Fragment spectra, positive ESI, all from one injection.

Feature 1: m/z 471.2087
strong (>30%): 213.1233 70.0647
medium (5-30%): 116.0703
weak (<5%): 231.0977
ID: The ion is C20H31N4O9+. Class: Polypeptides. RT 103 s.
Peak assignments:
- 70.0647 C4H8N+
- 116.0703 C5H10NO2+
- 213.1233 C10H17N2O3+
- 231.0977 C9H15N2O5+

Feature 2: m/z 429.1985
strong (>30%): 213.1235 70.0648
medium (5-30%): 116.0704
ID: C18H29N4O8+; most likely C18H28N4O8 as [M+H]+. No structure assigned. Class: Polypeptides. RT 94 s.
Peak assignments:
- 70.0648 C4H8N+
- 116.0704 C5H10NO2+
- 213.1235 C10H17N2O3+
Chance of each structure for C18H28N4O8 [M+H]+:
- CC(O)C(N)C(=O)NC(CC(=O)O)C(=O)N1CCCC1C(=O)N1CCCC1C(=O)O (in silico) 0.15
- CC(O)C(NC(=O)C(N)CC(=O)O)C(=O)N1CCCC1C(=O)N1CCCC1C(=O)O (in silico) 0.04
- none of these 0.81

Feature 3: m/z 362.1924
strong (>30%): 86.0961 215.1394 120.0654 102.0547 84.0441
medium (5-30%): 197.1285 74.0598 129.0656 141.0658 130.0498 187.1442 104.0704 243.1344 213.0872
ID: C15H28N3O7+; most likely C15H27N3O7 as [M+H]+. No structure assigned. Class: Polypeptides. RT 114 s.
Peak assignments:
- 74.0598 C3H8NO+
- 84.0441 C4H6NO+
- 86.0961 C5H12N+
- 102.0547 C4H8NO2+
- 104.0704 C4H10NO2+
- 120.0654 C4H10NO3+
- 129.0656 C5H9N2O2+
- 130.0498 C5H8NO3+
- 141.0658 C6H9N2O2+
- 187.1442 C9H19N2O2+ loss of C6H9NO5
- 197.1285 C10H17N2O2+ loss of C5H11NO5
- 213.0872 C9H13N2O4+ loss of C6H15NO3
- 215.1394 C10H19N2O3+ loss of C5H9NO4
- 243.1344 C11H19N2O4+ loss of C4H9NO3
Chance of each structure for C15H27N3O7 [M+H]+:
- Ile-Glu-Thr, CCC(C)C(N)C(=O)NC(CCC(=O)O)C(=O)NC(C(=O)O)C(C)O 0.25
- Leu-Glu-Thr, CC(C)CC(N)C(=O)NC(CCC(=O)O)C(=O)NC(C(=O)O)C(C)O 0.05
- none of these 0.70

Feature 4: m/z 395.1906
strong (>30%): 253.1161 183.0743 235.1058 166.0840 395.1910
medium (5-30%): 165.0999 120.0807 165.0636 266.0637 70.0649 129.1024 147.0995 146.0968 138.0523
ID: C16H28N4NaO6+; most likely C16H28N4O6 as [M+Na]+. No structure assigned. Class: Carboxylic acids and derivatives. RT 108 s.
Peak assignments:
- 70.0649 C4H8N+
- 120.0807 C8H10N+
- 129.1024 C6H13N2O+
- 138.0523 C5H9NNaO2+
- 146.0968 C10H12N+
- 165.0636 C6H10N2NaO2+
- 165.0999 C7H14N2NaO+
- 166.0840 C7H13NNaO2+
- 183.0743 C6H12N2NaO3+
- 235.1058 C10H16N2NaO3+ loss of C6H12N2O3
- 253.1161 C10H18N2NaO4+ loss of C6H10N2O2
- 266.0637 C10H13NNaO6+ loss of C6H15N3
- 395.1910 precursor
Chance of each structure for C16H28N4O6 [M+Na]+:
- (Ac)2-Lys-Ala-Ala, CC(=O)NCCCCC(NC(C)=O)C(=O)NC(C)C(=O)NC(C)C(=O)O 0.17
- CC(=O)NCCCCC(NC(C)=O)C(=O)NC(CCCC(N)=O)C(=O)O (in silico) 0.03
- none of these 0.80

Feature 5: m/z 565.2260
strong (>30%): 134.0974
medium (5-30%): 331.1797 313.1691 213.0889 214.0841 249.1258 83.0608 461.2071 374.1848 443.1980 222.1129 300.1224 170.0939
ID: Unassigned. RT 105 s.

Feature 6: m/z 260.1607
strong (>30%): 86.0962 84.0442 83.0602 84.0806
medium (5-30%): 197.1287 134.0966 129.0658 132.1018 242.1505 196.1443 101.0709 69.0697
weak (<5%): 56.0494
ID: C11H22N3O4+; most likely C11H21N3O4 as [M+H]+. No structure assigned. Class: Carboxylic acids and derivatives. RT 113 s.
Peak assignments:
- 56.0494 C3H6N+
- 69.0697 C5H9+ loss of C6H13N3O4
- 83.0602 C4H7N2+ loss of C7H15NO4
- 84.0442 C4H6NO+ loss of C7H16N2O3
- 84.0806 C5H10N+ loss of C6H12N2O4
- 86.0962 C5H12N+ loss of C6H10N2O4
- 101.0709 C4H9N2O+ loss of C7H13NO3
- 129.0658 C5H9N2O2+ loss of C6H13NO2
- 132.1018 C6H14NO2+ loss of C5H8N2O2
- 134.0966 C9H12N+ loss of C2H10N2O4
- 196.1443 C10H18N3O+ loss of CH2O2 + H2O
- 197.1287 C10H17N2O2+ loss of CH5NO2
- 242.1505 C11H20N3O3+ loss of H2O

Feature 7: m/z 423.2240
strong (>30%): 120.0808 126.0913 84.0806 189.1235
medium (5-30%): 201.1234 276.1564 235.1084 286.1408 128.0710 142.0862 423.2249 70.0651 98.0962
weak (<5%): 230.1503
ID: C20H31N4O6+; most likely C20H30N4O6 as [M+H]+. No structure assigned. RT 96 s.
Peak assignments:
- 70.0651 C4H8N+
- 84.0806 C5H10N+
- 98.0962 C6H12N+
- 120.0808 C8H10N+
- 126.0913 C7H12NO+
- 128.0710 C6H10NO2+
- 142.0862 C7H12NO2+
- 189.1235 C8H17N2O3+
- 201.1234 C9H17N2O3+
- 230.1503 C10H20N3O3+ loss of C10H11NO3
- 235.1084 C12H15N2O3+ loss of C8H16N2O3
- 423.2249 precursor
Chance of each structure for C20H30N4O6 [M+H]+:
- CC(=O)NCCCCC(NC(=O)C(CO)NC(=O)C(N)Cc1ccccc1)C(=O)O (in silico) 0.20
- none of these 0.80

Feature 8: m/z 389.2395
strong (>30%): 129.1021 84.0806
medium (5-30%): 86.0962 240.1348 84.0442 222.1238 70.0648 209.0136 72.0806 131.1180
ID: C17H33N4O6+; most likely C17H32N4O6 as [M+H]+. No structure assigned. Class: Polypeptides. RT 93 s.
Peak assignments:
- 70.0648 C4H8N+
- 72.0806 C4H10N+
- 84.0442 C4H6NO+
- 84.0806 C5H10N+
- 86.0962 C5H12N+
- 129.1021 C6H13N2O+
- 131.1180 C6H15N2O+
- 240.1348 C11H18N3O3+ loss of C6H15NO3
Chance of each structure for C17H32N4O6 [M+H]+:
- Glu-Lys-Leu, CC(C)CC(NC(=O)C(CCCCN)NC(=O)C(N)CCC(=O)O)C(=O)O 0.15
- Glu-Lys-Ile, CCC(C)C(NC(=O)C(CCCCN)NC(=O)C(N)CCC(=O)O)C(=O)O 0.05
- none of these 0.80

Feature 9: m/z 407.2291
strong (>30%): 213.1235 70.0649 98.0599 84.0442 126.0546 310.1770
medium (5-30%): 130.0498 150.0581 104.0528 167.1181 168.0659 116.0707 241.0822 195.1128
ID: C20H31N4O5+; most likely C20H30N4O5 as [M+H]+. No structure assigned. RT 107 s.
Peak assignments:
- 70.0649 C4H8N+
- 84.0442 C4H6NO+
- 98.0599 C5H8NO+
- 116.0707 C5H10NO2+
- 126.0546 C6H8NO2+
- 130.0498 C5H8NO3+
- 167.1181 C9H15N2O+
- 168.0659 C8H10NO3+
- 195.1128 C10H15N2O2+
- 213.1235 C10H17N2O3+ loss of C10H14N2O2
- 241.0822 C10H13N2O5+ loss of C10H18N2
Chance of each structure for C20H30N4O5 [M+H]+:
- O=C(O)C1CCCN1C(=O)C1CCCN1C(=O)C1CCCN1C(=O)C1CCCN1 (in silico) 0.22
- O=C(OC(=O)C1CCCN1C(=O)C1CCCN1)C1CCCN1C(=O)C1CCCN1 0.03
- none of these 0.75

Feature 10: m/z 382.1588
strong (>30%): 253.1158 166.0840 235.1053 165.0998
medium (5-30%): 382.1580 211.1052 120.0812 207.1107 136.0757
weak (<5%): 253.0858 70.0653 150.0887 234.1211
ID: C15H25N3NaO7+; most likely C15H25N3O7 as [M+Na]+. No structure assigned. Class: Carboxylic acids and derivatives. RT 108 s.
Peak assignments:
- 70.0653 C4H8N+
- 120.0812 C8H10N+
- 136.0757 C8H10NO+
- 150.0887 C7H13NNaO+
- 165.0998 C7H14N2NaO+
- 166.0840 C7H13NNaO2+
- 207.1107 C9H16N2NaO2+ loss of C6H9NO5
- 211.1052 C8H16N2NaO3+ loss of C7H9NO4
- 234.1211 C10H17N3NaO2+ loss of C5H8O5
- 235.1053 C10H16N2NaO3+ loss of C5H9NO4
- 253.1158 C10H18N2NaO4+ loss of C5H7NO3
- 382.1580 precursor
Chance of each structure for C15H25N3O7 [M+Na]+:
- CC(=O)NCCCCC(NC(C)=O)C(=O)NC(CCC(=O)O)C(=O)O (in silico) 0.15
- none of these 0.85

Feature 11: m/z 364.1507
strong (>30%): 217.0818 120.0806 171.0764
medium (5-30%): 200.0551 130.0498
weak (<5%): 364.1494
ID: C17H22N3O6+; most likely C17H21N3O6 as [M+H]+. No structure assigned. Class: Carboxylic acids and derivatives. RT 112 s.
Peak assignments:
- 120.0806 C8H10N+
- 130.0498 C5H8NO3+
- 171.0764 C7H11N2O3+ loss of C10H11NO3
- 200.0551 C8H10NO5+ loss of C9H12N2O
- 217.0818 C8H13N2O5+ loss of C9H9NO
- 364.1494 precursor
Chance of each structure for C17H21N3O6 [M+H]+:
- COC(=O)C=CC(=O)NCC(NC(=O)C(N)Cc1ccccc1)C(=O)O 0.12
- NC(Cc1ccccc1)C(=O)NC(CN1C(=O)CCC1C(=O)O)C(=O)O (in silico) 0.03
- C=C(NC(=O)C(N)Cc1ccccc1)C(=O)NC(CCC(=O)O)C(=O)O (in silico) 0.03
- none of these 0.82

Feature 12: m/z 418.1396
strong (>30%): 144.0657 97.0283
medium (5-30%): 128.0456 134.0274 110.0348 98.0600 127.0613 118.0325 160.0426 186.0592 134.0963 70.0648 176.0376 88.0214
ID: C15H24N5O7S+; most likely C15H23N5O7S as [M+H]+. No structure assigned. RT 113 s.
Peak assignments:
- 70.0648 C4H8N+
- 88.0214 C3H6NS+
- 97.0283 C5H5O2+
- 98.0600 C5H8NO+
- 110.0348 C4H4N3O+
- 118.0325 C4H8NOS+
- 127.0613 C4H7N4O+
- 128.0456 C4H6N3O2+
- 134.0274 C4H8NO2S+
- 134.0963 C9H12N+
- 144.0657 C6H10NO3+
- 160.0426 C6H10NO2S+
- 176.0376 C6H10NO3S+
Chance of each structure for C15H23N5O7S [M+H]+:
- CC(=O)NC(CCSCC1OC(n2cnc(C(N)=O)c2N)C(O)C1O)C(=O)O (in silico) 0.19
- none of these 0.81

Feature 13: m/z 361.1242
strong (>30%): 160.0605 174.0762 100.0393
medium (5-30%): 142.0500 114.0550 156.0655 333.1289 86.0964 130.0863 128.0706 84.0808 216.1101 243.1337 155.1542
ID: Best ion formula, uncertain: C14H21N2O9+. This ion alone may not settle the call. RT 112 s.
Peak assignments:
- 84.0808 C5H10N+
- 86.0964 C5H12N+
- 100.0393 C4H6NO2+
- 114.0550 C5H8NO2+
- 128.0706 C6H10NO2+
- 130.0863 C6H12NO2+
- 142.0500 C6H8NO3+
- 156.0655 C7H10NO3+
- 160.0605 C6H10NO4+
- 174.0762 C7H12NO4+ loss of C7H9NO5
- 243.1337 C11H19N2O4+ loss of C3H2O5
- 333.1289 C13H21N2O8+ loss of CO

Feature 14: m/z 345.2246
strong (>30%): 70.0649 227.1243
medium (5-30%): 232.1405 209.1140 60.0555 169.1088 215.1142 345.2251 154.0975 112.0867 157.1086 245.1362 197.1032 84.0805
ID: C14H29N6O4+; most likely C14H28N6O4 as [M+H]+. No structure assigned. RT 101 s.
Peak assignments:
- 70.0649 C4H8N+
- 84.0805 C5H10N+
- 112.0867 C5H10N3+
- 154.0975 C7H12N3O+ loss of C7H17N3O3
- 157.1086 C6H13N4O+ loss of C8H16N2O3
- 169.1088 C7H13N4O+ loss of C7H16N2O3
- 197.1032 C8H13N4O2+ loss of C6H16N2O2
- 215.1142 C8H15N4O3+ loss of C6H14N2O
- 227.1243 C8H15N6O2+ loss of C6H14O2
- 232.1405 C8H18N5O3+ loss of C6H11NO
- 245.1362 C8H17N6O3+ loss of C6H12O
- 345.2251 precursor

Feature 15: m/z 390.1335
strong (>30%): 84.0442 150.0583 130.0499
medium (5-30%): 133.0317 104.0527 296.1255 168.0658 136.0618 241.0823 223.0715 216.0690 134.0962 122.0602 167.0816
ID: The ion is C15H24N3O7S+. Class: Carboxylic acids and derivatives. RT 117 s.
Peak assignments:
- 84.0442 C4H6NO+
- 104.0527 C4H10NS+
- 122.0602 C7H8NO+
- 130.0499 C5H8NO3+
- 133.0317 C5H9O2S+
- 134.0962 C9H12N+
- 150.0583 C5H12NO2S+
- 167.0816 C8H11N2O2+
- 168.0658 C8H10NO3+
- 216.0690 C9H14NO3S+ loss of C6H10N2O4
- 223.0715 C10H11N2O4+ loss of C5H13NO3S
- 241.0823 C10H13N2O5+ loss of C5H11NO2S

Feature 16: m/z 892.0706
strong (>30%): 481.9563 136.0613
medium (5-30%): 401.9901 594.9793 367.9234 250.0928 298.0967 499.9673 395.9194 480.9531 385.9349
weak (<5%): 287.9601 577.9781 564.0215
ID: Unknown. RT 120 s.

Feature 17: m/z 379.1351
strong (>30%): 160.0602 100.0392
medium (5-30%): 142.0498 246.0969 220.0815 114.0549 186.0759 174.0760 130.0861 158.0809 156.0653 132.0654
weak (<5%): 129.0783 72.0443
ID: C14H23N2O10+; most likely C14H22N2O10 as [M+H]+. No structure assigned. Class: Carboxylic acids and derivatives. RT 102 s.
Peak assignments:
- 72.0443 C3H6NO+
- 100.0392 C4H6NO2+
- 114.0549 C5H8NO2+
- 130.0861 C6H12NO2+
- 132.0654 C5H10NO3+
- 142.0498 C6H8NO3+
- 156.0653 C7H10NO3+
- 158.0809 C7H12NO3+
- 160.0602 C6H10NO4+
- 174.0760 C7H12NO4+
- 186.0759 C8H12NO4+ loss of C6H11NO6
- 220.0815 C8H14NO6+ loss of C6H9NO4
- 246.0969 C10H16NO6+ loss of C4H7NO4

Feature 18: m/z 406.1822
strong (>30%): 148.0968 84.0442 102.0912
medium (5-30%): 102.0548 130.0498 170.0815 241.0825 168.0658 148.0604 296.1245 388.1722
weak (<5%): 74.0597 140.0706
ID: C16H28N3O9+; most likely C16H27N3O9 as [M+H]+. No structure assigned. RT 110 s.
Peak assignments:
- 74.0597 C3H8NO+
- 84.0442 C4H6NO+
- 102.0548 C4H8NO2+
- 102.0912 C5H12NO+
- 130.0498 C5H8NO3+
- 140.0706 C7H10NO2+
- 148.0604 C5H10NO4+
- 148.0968 C6H14NO3+
- 168.0658 C8H10NO3+
- 170.0815 C8H12NO3+
- 241.0825 C10H13N2O5+ loss of C6H15NO4
- 296.1245 C13H18N3O5+ loss of C3H10O4
- 388.1722 C16H26N3O8+ loss of H2O

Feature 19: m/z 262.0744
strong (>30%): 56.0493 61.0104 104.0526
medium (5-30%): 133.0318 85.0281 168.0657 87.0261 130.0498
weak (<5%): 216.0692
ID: The ion is C10H16NO5S+. Class: Carboxylic acids and derivatives. RT 105 s.
Peak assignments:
- 56.0493 C3H6N+
- 61.0104 C2H5S+
- 85.0281 C4H5O2+ loss of C6H11NO3S
- 87.0261 C4H7S+ loss of C6H9NO5
- 104.0526 C4H10NS+ loss of C6H6O5
- 130.0498 C5H8NO3+ loss of C5H8O2S
- 133.0318 C5H9O2S+ loss of C5H7NO3
- 168.0657 C8H10NO3+ loss of C2H6O2S
- 216.0692 C9H14NO3S+ loss of CH2O2

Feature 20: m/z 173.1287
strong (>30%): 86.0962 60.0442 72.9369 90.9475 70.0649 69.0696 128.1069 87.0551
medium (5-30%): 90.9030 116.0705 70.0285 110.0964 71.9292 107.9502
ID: The ion is C8H17N2O2+. Class: Carboxylic acids and derivatives. Possibly formed in the source. RT 110 s.
Peak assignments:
- 60.0442 C2H6NO+ loss of C6H11NO
- 69.0696 C5H9+ loss of C3H8N2O2
- 70.0285 C3H4NO+ loss of C5H13NO
- 70.0649 C4H8N+ loss of C4H9NO2
- 86.0962 C5H12N+ loss of C3H5NO2
- 87.0551 C3H7N2O+ loss of C5H10O
- 110.0964 C7H12N+ loss of CH5NO2
- 116.0705 C5H10NO2+ loss of C3H7N
- 128.1069 C7H14NO+ loss of CH3NO

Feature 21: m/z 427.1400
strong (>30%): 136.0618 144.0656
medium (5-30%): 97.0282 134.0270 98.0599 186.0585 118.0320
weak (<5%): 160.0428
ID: C16H23N6O6S+; most likely C16H22N6O6S as [M+H]+. No structure assigned. Class: 5'-deoxyribonucleosides. RT 112 s.
Peak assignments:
- 97.0282 C5H5O2+
- 98.0599 C5H8NO+
- 118.0320 C4H8NOS+
- 134.0270 C4H8NO2S+
- 136.0618 C5H6N5+
- 144.0656 C6H10NO3+
- 160.0428 C6H10NO2S+
- 186.0585 C8H12NO2S+
Chance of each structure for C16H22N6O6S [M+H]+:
- CC(=O)NC(CCSCC1OC(n2cnc3c(N)ncnc32)C(O)C1O)C(=O)O (in silico) 0.21
- none of these 0.79

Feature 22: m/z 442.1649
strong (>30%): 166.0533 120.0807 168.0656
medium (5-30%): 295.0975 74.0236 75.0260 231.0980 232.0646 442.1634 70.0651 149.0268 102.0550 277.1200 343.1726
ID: C19H28N3O7S+; most likely C19H27N3O7S as [M+H]+. No structure assigned. Class: Carboxylic acids and derivatives. RT 113 s.
Peak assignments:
- 70.0651 C4H8N+
- 74.0236 C2H4NO2+
- 75.0260 C3H7S+
- 102.0550 C4H8NO2+
- 120.0807 C8H10N+
- 149.0268 C5H9O3S+
- 166.0533 C5H12NO3S+
- 168.0656 C8H10NO3+
- 231.0980 C9H15N2O5+
- 232.0646 C9H14NO4S+
- 295.0975 C13H17N3O3S+•
- 442.1634 precursor

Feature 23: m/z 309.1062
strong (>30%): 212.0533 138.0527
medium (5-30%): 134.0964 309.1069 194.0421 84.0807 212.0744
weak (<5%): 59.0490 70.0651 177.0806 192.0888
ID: C12H18N2NaO6+; most likely C12H18N2O6 as [M+Na]+. No structure assigned. Class: Carboxylic acids and derivatives. RT 120 s.
Peak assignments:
- 59.0490 C3H7O+
- 70.0651 C4H8N+
- 84.0807 C5H10N+
- 134.0964 C9H12N+ loss of C3H6NNaO6
- 138.0527 C5H9NNaO2+ loss of C7H9NO4
- 194.0421 C7H9NNaO4+ loss of C5H9NO2
- 212.0533 C7H11NNaO5+ loss of C5H7NO
- 309.1069 precursor
Chance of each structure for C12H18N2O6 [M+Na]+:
- CC(=O)NC(CCC(=O)O)C(=O)N1CCCC1C(=O)O (in silico) 0.21
- none of these 0.79

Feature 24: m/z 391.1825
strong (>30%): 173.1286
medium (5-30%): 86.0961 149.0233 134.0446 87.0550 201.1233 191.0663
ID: C15H27N4O8+; most likely C15H26N4O8 as [M+H]+. No structure assigned. Class: Polypeptides. RT 107 s.
Peak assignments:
- 86.0961 C5H12N+
- 87.0550 C3H7N2O+
- 134.0446 C4H8NO4+
- 149.0233 C8H5O3+
- 173.1286 C8H17N2O2+
- 191.0663 C6H11N2O5+
- 201.1233 C9H17N2O3+ loss of C6H10N2O5

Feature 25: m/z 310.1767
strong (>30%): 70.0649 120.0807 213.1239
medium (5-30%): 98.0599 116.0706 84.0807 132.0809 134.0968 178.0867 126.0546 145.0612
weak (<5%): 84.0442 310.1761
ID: The ion is C15H24N3O4+. RT 106 s.
Peak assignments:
- 70.0649 C4H8N+
- 84.0442 C4H6NO+
- 84.0807 C5H10N+
- 98.0599 C5H8NO+
- 116.0706 C5H10NO2+ loss of C10H14N2O2
- 120.0807 C8H10N+ loss of C7H14N2O4
- 126.0546 C6H8NO2+ loss of C9H16N2O2
- 132.0809 C9H10N+ loss of C6H14N2O4
- 134.0968 C9H12N+ loss of C6H12N2O4
- 145.0612 C5H9N2O3+ loss of C10H15NO
- 178.0867 C10H12NO2+ loss of C5H12N2O2
- 213.1239 C10H17N2O3+ loss of C5H7NO
- 310.1761 precursor

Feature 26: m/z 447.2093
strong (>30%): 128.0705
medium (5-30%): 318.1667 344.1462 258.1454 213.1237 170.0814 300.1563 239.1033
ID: The ion is C18H31N4O9+. This ion alone may not settle the call. RT 112 s.
Peak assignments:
- 128.0705 C6H10NO2+
- 170.0814 C8H12NO3+
- 213.1237 C10H17N2O3+
- 239.1033 C11H15N2O4+
- 258.1454 C11H20N3O4+ loss of C7H11NO5

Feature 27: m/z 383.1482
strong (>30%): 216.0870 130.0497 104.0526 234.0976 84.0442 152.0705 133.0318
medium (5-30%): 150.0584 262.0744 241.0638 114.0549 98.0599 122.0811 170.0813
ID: C14H27N2O8S+; most likely C14H26N2O8S as [M+H]+. No structure assigned. RT 103 s.
Peak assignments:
- 84.0442 C4H6NO+
- 98.0599 C5H8NO+
- 104.0526 C4H10NS+
- 114.0549 C5H8NO2+
- 122.0811 C4H12NO3+
- 130.0497 C5H8NO3+
- 133.0318 C5H9O2S+
- 150.0584 C5H12NO2S+
- 152.0705 C8H10NO2+
- 170.0813 C8H12NO3+
- 216.0870 C9H14NO5+ loss of C5H13NO3S
- 234.0976 C9H16NO6+ loss of C5H11NO2S
- 262.0744 C10H16NO5S+ loss of C4H11NO3
Chance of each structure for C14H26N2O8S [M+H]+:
- CSCCC(NC(=O)CCC(NCC(O)C(O)CO)C(=O)O)C(=O)O (in silico) 0.19
- none of these 0.81

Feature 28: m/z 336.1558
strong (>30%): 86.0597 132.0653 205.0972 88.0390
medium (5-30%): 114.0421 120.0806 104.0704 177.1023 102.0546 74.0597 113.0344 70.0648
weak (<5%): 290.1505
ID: C16H22N3O5+; most likely C16H21N3O5 as [M+H]+. No structure assigned. Class: Carboxylic acids and derivatives. RT 117 s.
Peak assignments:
- 70.0648 C4H8N+
- 74.0597 C3H8NO+
- 86.0597 C4H8NO+
- 88.0390 C3H6NO2+
- 102.0546 C4H8NO2+
- 104.0704 C4H10NO2+
- 113.0344 C4H5N2O2+
- 120.0806 C8H10N+
- 132.0653 C5H10NO3+
- 177.1023 C10H13N2O+ loss of C6H9NO4
- 205.0972 C11H13N2O2+ loss of C5H9NO3
- 290.1505 C15H20N3O3+ loss of CH2O2

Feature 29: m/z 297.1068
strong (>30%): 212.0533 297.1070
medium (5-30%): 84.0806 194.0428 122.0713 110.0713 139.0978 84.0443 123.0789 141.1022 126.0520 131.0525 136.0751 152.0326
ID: C11H18N2NaO6+; most likely C11H18N2O6 as [M+Na]+. No structure assigned. RT 118 s.
Peak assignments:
- 84.0443 C4H6NO+
- 84.0806 C5H10N+
- 123.0789 C6H12NaO+ loss of C5H6N2O5
- 126.0520 C4H9NNaO2+ loss of C7H9NO4
- 136.0751 C8H10NO+ loss of C3H8NNaO5
- 141.1022 C7H13N2O+ loss of C4H5NaO5
- 152.0326 C5H7NNaO3+ loss of C6H11NO3
- 194.0428 C7H9NNaO4+ loss of C4H9NO2
- 212.0533 C7H11NNaO5+ loss of C4H7NO
- 297.1070 precursor
Chance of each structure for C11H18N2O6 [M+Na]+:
- CCC(NC(=O)C(CCC(=O)O)NC(C)=O)C(=O)O (in silico) 0.09
- CCC(NC(=O)CCC(NC(C)=O)C(=O)O)C(=O)O (in silico) 0.03
- none of these 0.88

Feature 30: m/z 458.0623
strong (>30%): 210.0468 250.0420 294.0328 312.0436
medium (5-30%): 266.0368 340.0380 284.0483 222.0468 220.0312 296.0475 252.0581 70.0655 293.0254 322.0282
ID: Unknown. RT 111 s.

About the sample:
Organism or sample type: Amycolatopsis japonicum
Acquired on: Orbitrap ID-X
Preparation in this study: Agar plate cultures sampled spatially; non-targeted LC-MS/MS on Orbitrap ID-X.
Setting: agar plate
Project: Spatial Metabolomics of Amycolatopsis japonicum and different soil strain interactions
